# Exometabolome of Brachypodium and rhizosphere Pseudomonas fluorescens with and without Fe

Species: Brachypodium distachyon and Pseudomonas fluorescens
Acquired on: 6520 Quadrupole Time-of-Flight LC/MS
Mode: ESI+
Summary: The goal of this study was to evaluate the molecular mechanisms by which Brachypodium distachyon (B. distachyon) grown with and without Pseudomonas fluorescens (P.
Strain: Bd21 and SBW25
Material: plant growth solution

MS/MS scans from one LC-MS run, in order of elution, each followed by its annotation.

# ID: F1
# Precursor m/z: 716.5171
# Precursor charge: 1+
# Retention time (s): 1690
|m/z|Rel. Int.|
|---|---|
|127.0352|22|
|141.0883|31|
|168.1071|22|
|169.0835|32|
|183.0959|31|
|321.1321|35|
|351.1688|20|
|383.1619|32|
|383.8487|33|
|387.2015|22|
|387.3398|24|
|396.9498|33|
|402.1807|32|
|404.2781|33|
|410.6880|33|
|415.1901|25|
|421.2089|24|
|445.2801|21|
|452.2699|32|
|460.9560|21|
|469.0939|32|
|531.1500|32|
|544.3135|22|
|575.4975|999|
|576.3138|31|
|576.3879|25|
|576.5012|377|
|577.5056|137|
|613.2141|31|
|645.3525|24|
PE 34:2, C39H74NO8P, [M+H]+; phosphatidylethanolamine by its class-specific fragments.
Annotated peaks: 575.4975 = C37H67O4+ (C2H8NO4P lost)

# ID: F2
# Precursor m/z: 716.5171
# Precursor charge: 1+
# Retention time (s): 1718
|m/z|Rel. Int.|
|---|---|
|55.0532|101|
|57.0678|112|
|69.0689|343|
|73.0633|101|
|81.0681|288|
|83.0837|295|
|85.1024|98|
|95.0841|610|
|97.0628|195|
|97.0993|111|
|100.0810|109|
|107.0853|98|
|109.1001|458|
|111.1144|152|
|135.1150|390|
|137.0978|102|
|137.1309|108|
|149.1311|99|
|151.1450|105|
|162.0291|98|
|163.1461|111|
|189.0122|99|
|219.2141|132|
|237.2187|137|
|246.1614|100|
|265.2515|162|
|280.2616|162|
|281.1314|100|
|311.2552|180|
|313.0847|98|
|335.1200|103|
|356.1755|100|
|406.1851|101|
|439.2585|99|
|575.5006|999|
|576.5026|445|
PE 34:2, C39H74NO8P, [M+H]+; phosphatidylethanolamine by its class-specific fragments.
Annotated peaks: 575.5006 = C37H67O4+ (C2H8NO4P lost); 311.2552 = C19H35O3+; 281.1314 = C22H17+; 280.2616 = C18H34NO+; 265.2515 = C18H33O+; 237.2187 = C16H29O+; 163.1461 = C12H19+; 162.0291 = C5H9NO3P+; 149.1311 = C11H17+; 137.1309 = C10H17+; 135.1150 = C10H15+; 109.1001 = C8H13+; 107.0853 = C8H11+; 97.0993 = C7H13+; 95.0841 = C7H11+; 73.0633 = C4H9O+; 69.0689 = C5H9+; 55.0532 = C4H7+

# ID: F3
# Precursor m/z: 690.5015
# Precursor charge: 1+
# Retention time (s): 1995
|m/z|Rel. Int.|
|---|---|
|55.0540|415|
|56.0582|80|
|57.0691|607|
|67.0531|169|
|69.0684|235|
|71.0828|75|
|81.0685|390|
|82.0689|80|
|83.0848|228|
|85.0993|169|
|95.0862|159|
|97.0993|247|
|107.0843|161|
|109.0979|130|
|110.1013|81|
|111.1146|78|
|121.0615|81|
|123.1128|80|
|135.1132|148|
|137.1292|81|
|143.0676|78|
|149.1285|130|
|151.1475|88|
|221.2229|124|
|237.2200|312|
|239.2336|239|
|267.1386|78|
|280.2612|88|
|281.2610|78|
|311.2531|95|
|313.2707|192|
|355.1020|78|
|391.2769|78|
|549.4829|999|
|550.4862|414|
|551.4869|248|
Lipid: PE 32:1 (C37H72NO8P, [M+H]+).
Annotated peaks: 549.4829 = C35H65O4+ (C2H8NO4P lost); 313.2707 = C19H37O3+; 280.2612 = C18H34NO+; 239.2336 = C16H31O+; 237.2200 = C16H29O+; 151.1475 = C11H19+; 107.0843 = C8H11+; 97.0993 = C7H13+; 83.0848 = C6H11+; 81.0685 = C6H9+; 69.0684 = C5H9+; 67.0531 = C5H7+; 57.0691 = C4H9+; 55.0540 = C4H7+

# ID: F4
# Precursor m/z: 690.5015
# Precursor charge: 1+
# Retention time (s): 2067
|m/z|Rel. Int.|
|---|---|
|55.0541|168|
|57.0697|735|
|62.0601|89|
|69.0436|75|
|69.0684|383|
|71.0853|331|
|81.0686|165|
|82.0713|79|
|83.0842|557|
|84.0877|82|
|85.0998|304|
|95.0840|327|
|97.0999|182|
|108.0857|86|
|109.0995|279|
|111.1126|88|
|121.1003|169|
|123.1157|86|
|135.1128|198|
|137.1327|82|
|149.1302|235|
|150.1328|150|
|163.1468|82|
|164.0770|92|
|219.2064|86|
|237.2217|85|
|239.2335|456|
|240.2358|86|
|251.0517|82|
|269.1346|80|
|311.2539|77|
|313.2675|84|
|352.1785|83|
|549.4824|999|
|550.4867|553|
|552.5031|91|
Level 3: PE 32:1 | C37H72NO8P | [M+H]+. Only the total of carbons and double bonds is known.
Annotated peaks: 549.4824 = C35H65O4+ (C2H8NO4P lost); 311.2539 = C19H35O3+; 269.1346 = C14H21O5+; 239.2335 = C16H31O+; 163.1468 = C12H19+; 149.1302 = C11H17+; 123.1157 = C9H15+; 121.1003 = C9H13+; 109.0995 = C8H13+; 97.0999 = C7H13+; 95.0840 = C7H11+; 85.0998 = C6H13+; 83.0842 = C6H11+; 81.0686 = C6H9+; 71.0853 = C5H11+; 69.0684 = C5H9+; 62.0601 = C2H8NO+; 57.0697 = C4H9+; 55.0541 = C4H7+

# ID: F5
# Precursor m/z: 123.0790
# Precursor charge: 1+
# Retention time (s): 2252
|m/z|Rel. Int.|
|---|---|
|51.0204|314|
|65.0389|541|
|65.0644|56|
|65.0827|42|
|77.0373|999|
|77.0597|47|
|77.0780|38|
C8H11O+; most likely C8H10O as [M+H]+. No structure assigned. Confidence 0.91.
Annotated peaks: 77.0373 = C6H5+ (C2H6O lost); 65.0389 = C5H5+ (C3H6O lost)
